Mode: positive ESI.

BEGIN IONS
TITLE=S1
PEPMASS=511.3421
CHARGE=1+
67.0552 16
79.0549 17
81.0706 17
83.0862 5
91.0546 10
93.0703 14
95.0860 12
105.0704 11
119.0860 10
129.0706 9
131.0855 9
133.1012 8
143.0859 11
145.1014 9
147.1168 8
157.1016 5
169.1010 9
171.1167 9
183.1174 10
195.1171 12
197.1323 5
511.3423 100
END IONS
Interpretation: Composition C32H47O5+; not identified further. Estimated probability 0.98. Energy setting: 27.5.
Peaks:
  511.3423: C32H47O5+ precursor
  197.1323: C15H17+
  195.1171: C15H15+
  183.1174: C14H15+
  171.1167: C13H15+
  169.1010: C13H13+
  157.1016: C12H13+
  147.1168: C11H15+
  145.1014: C11H13+
  143.0859: C11H11+
  133.1012: C10H13+
  131.0855: C10H11+
  129.0706: C10H9+
  119.0860: C9H11+
  105.0704: C8H9+
  95.0860: C7H11+
  93.0703: C7H9+
  91.0546: C7H7+
  83.0862: C6H11+
  81.0706: C6H9+
  79.0549: C6H7+
  67.0552: C5H7+

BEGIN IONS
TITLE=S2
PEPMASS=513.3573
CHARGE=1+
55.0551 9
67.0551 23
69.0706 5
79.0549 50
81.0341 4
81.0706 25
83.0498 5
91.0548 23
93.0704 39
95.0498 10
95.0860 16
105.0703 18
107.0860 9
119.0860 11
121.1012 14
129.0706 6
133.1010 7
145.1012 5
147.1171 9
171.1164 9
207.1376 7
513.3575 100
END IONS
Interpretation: Composition C32H49O5+; not identified further. Estimated probability 0.99. Energy setting: 27.5.
Peaks:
  513.3575: C32H49O5+ precursor
  207.1376: C13H19O2+
  171.1164: C13H15+
  147.1171: C11H15+
  145.1012: C11H13+
  133.1010: C10H13+
  129.0706: C10H9+
  121.1012: C9H13+
  119.0860: C9H11+
  107.0860: C8H11+
  105.0703: C8H9+
  95.0860: C7H11+
  95.0498: C6H7O+
  93.0704: C7H9+
  91.0548: C7H7+
  83.0498: C5H7O+
  81.0706: C6H9+
  81.0341: C5H5O+
  79.0549: C6H7+
  69.0706: C5H9+
  67.0551: C5H7+
  55.0551: C4H7+

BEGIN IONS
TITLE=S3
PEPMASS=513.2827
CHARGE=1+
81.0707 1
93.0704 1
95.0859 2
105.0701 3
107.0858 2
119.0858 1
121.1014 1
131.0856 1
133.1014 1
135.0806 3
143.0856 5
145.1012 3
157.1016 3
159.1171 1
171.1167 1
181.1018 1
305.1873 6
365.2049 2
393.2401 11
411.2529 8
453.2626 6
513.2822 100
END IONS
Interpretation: Ion C28H42NaO7+, likely [M+Na]+ of C28H42O7; structure open. Estimated probability 0.99. Energy setting: 27.5.
Peaks:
  513.2822: C28H42NaO7+ precursor
  453.2626: C26H38NaO5+ (C2H4O2 lost)
  411.2529: C26H35O4+
  393.2401: C24H34NaO3+
  305.1873: C20H26NaO+
  181.1018: C14H13+
  171.1167: C13H15+
  159.1171: C12H15+
  157.1016: C12H13+
  145.1012: C11H13+
  143.0856: C11H11+
  135.0806: C9H11O+
  133.1014: C10H13+
  131.0856: C10H11+
  121.1014: C9H13+
  119.0858: C9H11+
  107.0858: C8H11+
  105.0701: C8H9+
  95.0859: C7H11+
  93.0704: C7H9+
  81.0707: C6H9+

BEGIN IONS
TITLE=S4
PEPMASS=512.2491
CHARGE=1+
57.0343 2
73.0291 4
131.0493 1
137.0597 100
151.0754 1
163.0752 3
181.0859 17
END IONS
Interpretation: Ion C25H38NO10+, likely [M+NH4]+ of C25H34O10; structure open. Likely class: Lignan glycosides. Estimated probability 1.00. Energy setting: 27.5.
Structure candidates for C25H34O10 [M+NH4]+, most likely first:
  Secoisolariciresinol 9-xyloside, COc1cc(CC(CO)C(COC2OCC(O)C(O)C2O)Cc2ccc(O)c(OC)c2)ccc1O: 0.06
  COc1cc(CC(CO)C(CO)Cc2ccc(OC3OCC(O)C(O)C3O)c(OC)c2)ccc1O: 0.04
  COc1cc(CC(CO)Oc2ccc(CCCOC3OCC(O)C(O)C3O)cc2OC)ccc1O (in silico): 0.03
  COc1cc(CCCO)ccc1OC(CO)Cc1ccc(OC2OCC(O)C(O)C2O)c(OC)c1: 0.03
  something else: 0.84
Peaks:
  181.0859: C10H13O3+
  137.0597: C8H9O2+

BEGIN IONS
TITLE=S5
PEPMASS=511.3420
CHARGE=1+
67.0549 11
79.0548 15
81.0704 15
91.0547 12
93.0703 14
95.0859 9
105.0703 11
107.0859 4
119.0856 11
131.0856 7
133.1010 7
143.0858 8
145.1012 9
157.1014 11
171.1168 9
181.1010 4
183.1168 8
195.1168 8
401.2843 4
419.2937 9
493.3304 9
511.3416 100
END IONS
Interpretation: Level 3: related to the [M+H-H2O]+ ion of Alisol F 24-acetate, CC(=O)OC(C1CC(C)C2=C3CC(O)C4C5(C)CCC(=O)C(C)(C)C5CCC4(C)C3(C)CC2O1)C(C)(C)O, with -H2 (-2.0157 Da). (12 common, 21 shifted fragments) That gives C32H47O5+. Treat the relationship as a lead only. Energy setting: 27.5.
Peaks:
  511.3416: C32H47O5+ precursor
  195.1168: C15H15+
  183.1168: C14H15+
  181.1010: C14H13+
  171.1168: C13H15+
  157.1014: C12H13+
  145.1012: C11H13+
  143.0858: C11H11+
  133.1010: C10H13+
  131.0856: C10H11+
  119.0856: C9H11+
  107.0859: C8H11+
  105.0703: C8H9+
  95.0859: C7H11+
  93.0703: C7H9+
  91.0547: C7H7+
  81.0704: C6H9+
  79.0548: C6H7+
  67.0549: C5H7+

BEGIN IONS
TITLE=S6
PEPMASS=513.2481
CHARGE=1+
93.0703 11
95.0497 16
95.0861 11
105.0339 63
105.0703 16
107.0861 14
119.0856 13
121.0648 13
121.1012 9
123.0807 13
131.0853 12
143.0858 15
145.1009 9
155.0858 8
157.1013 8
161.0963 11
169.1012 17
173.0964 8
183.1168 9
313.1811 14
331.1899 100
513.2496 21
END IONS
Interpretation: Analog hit: 10-Deacetylbaccatin III | CC(=O)OC12COC1CC(O)C1(C)C(=O)C(O)C3=C(C)C(O)CC(O)(C(OC(=O)c4ccccc4)C21)C3(C)C | [M+H-H2O]+ | delta -13.9793 | +H2 -O. 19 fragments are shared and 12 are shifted. That gives C29H37O8+. Treat the relationship as a lead only. Energy setting: 27.5.
Peaks:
  513.2496: C29H37O8+ precursor
  331.1899: C20H27O4+
  313.1811: C20H25O3+
  183.1168: C14H15+
  169.1012: C13H13+
  161.0963: C11H13O+
  157.1013: C12H13+
  155.0858: C12H11+
  145.1009: C11H13+
  143.0858: C11H11+
  131.0853: C10H11+
  123.0807: C8H11O+
  121.1012: C9H13+
  121.0648: C8H9O+
  119.0856: C9H11+
  107.0861: C8H11+
  105.0703: C8H9+
  105.0339: C7H5O+
  95.0861: C7H11+
  95.0497: C6H7O+
  93.0703: C7H9+

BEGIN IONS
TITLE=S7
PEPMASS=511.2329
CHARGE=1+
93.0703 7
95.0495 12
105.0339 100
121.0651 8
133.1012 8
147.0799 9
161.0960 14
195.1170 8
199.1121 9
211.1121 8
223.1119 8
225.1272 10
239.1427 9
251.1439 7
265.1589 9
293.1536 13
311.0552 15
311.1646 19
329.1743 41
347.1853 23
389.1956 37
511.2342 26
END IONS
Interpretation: Composition C29H35O8+; not identified further. Estimated probability 1.00. Energy setting: 27.5.
Peaks:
  511.2342: C29H35O8+ precursor
  389.1956: C22H29O6+
  347.1853: C20H27O5+
  329.1743: C20H25O4+
  311.1646: C20H23O3+
  311.0552: C17H11O6+
  293.1536: C20H21O2+
  265.1589: C19H21O+
  251.1439: C18H19O+
  239.1427: C17H19O+
  225.1272: C16H17O+
  223.1119: C16H15O+
  211.1121: C15H15O+
  199.1121: C14H15O+
  195.1170: C15H15+
  161.0960: C11H13O+
  147.0799: C10H11O+
  133.1012: C10H13+
  121.0651: C8H9O+
  105.0339: C7H5O+
  95.0495: C6H7O+
  93.0703: C7H9+

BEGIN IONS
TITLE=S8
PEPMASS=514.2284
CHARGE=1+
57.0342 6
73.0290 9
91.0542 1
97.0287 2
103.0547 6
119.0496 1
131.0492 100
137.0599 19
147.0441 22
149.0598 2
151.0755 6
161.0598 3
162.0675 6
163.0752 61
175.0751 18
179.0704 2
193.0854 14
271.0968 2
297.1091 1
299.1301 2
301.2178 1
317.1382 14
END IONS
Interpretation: Ion C24H36NO11+, likely [M+NH4]+ of C24H32O11; structure open. Likely class: Lignan glycosides. Estimated probability 0.97. Energy setting: 27.5.
Peaks:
  317.1382: C18H21O5+
  193.0854: C11H13O3+
  175.0751: C11H11O2+
  163.0752: C10H11O2+
  151.0755: C9H11O2+
  147.0441: C9H7O2+
  137.0599: C8H9O2+
  131.0492: C9H7O+
  103.0547: C8H7+
  73.0290: C3H5O2+
  57.0342: C3H5O+

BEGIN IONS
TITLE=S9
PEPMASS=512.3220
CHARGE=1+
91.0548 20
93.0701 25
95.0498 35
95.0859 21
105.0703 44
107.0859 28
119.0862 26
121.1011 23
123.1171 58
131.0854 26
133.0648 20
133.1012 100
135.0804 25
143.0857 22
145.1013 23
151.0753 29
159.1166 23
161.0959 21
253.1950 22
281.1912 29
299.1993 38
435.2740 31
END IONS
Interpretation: Composition C27H46NO8+; not identified further. Estimated probability 0.98. Energy setting: 27.5.
Structure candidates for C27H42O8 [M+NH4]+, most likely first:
  11-Ethoxy-3,4-epoxy-14-hydroxy-12-cyathen-15-al 14-xyloside, CCOC1CC2C(C)(CCC3(C)CCC4(C(C)C)OC234)C(OC2OCC(O)C(O)C2O)C=C1C=O: 0.06
  CC1=C2C(O)C(=O)C3(C)C(C)CC4OCC4(O)C3C(C)C(O)(CC1OC(=O)C(O)C(C)C)C2(C)C: 0.04
  something else: 0.90
Peaks:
  435.2740: C25H39O6+ (C2H7NO2 lost)
  281.1912: C20H25O+
  253.1950: C19H25+
  161.0959: C11H13O+
  159.1166: C12H15+
  151.0753: C9H11O2+
  145.1013: C11H13+
  143.0857: C11H11+
  135.0804: C9H11O+
  133.1012: C10H13+
  133.0648: C9H9O+
  131.0854: C10H11+
  123.1171: C9H15+
  121.1011: C9H13+
  119.0862: C9H11+
  107.0859: C8H11+
  105.0703: C8H9+
  95.0859: C7H11+
  95.0498: C6H7O+
  93.0701: C7H9+
  91.0548: C7H7+

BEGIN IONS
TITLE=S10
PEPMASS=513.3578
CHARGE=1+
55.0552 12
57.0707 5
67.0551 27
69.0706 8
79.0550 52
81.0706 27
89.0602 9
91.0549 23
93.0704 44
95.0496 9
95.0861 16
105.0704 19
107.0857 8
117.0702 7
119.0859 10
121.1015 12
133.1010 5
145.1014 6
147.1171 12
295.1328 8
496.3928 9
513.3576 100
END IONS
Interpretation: Composition C32H49O5+; not identified further. Estimated probability 0.99. Energy setting: 27.5.
Peaks:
  513.3576: C32H49O5+ precursor
  147.1171: C11H15+
  145.1014: C11H13+
  133.1010: C10H13+
  121.1015: C9H13+
  119.0859: C9H11+
  117.0702: C9H9+
  107.0857: C8H11+
  105.0704: C8H9+
  95.0861: C7H11+
  95.0496: C6H7O+
  93.0704: C7H9+
  91.0549: C7H7+
  81.0706: C6H9+
  79.0550: C6H7+
  69.0706: C5H9+
  67.0551: C5H7+
  57.0707: C4H9+
  55.0552: C4H7+

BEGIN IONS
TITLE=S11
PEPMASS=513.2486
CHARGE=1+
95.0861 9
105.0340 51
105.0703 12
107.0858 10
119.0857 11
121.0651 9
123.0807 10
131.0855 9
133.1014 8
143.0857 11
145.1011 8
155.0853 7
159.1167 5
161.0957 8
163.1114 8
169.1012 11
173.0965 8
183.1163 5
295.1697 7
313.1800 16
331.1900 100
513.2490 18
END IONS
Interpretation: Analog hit: 10-Deacetylbaccatin III | CC(=O)OC12COC1CC(O)C1(C)C(=O)C(O)C3=C(C)C(O)CC(O)(C(OC(=O)c4ccccc4)C21)C3(C)C | [M+H-H2O]+ | delta -13.9793 | +H2 -O. 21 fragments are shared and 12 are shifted. Ion formula C29H37O8+. The formula is firmer than the structure. Energy setting: 27.5.
Peaks:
  513.2490: C29H37O8+ precursor
  331.1900: C20H27O4+
  313.1800: C20H25O3+
  295.1697: C20H23O2+
  183.1163: C14H15+
  169.1012: C13H13+
  163.1114: C11H15O+
  161.0957: C11H13O+
  155.0853: C12H11+
  145.1011: C11H13+
  143.0857: C11H11+
  133.1014: C10H13+
  131.0855: C10H11+
  123.0807: C8H11O+
  121.0651: C8H9O+
  119.0857: C9H11+
  107.0858: C8H11+
  105.0703: C8H9+
  105.0340: C7H5O+
  95.0861: C7H11+

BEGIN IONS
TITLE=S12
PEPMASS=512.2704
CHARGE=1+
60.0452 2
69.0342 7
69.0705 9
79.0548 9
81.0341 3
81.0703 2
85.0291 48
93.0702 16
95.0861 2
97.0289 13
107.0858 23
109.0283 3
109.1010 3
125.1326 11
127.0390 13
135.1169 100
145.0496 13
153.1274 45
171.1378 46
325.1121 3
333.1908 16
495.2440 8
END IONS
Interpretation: Ion C22H42NO12+, likely [M+NH4]+ of C22H38O12; structure open. Likely class: Prenol lipids. Estimated probability 0.94. Energy setting: 27.5.
Peaks:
  495.2440: C22H39O12+ (NH3 lost)
  333.1908: C16H29O7+
  171.1378: C10H19O2+
  153.1274: C10H17O+
  145.0496: C6H9O4+
  135.1169: C10H15+
  127.0390: C6H7O3+
  125.1326: C9H17+
  107.0858: C8H11+
  97.0289: C5H5O2+
  93.0702: C7H9+
  85.0291: C4H5O2+
  79.0548: C6H7+
  69.0705: C5H9+
  69.0342: C4H5O+

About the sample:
Source given for the study: Taxus wallichiana var. chinensis
MS platform: Q Exactive
Title: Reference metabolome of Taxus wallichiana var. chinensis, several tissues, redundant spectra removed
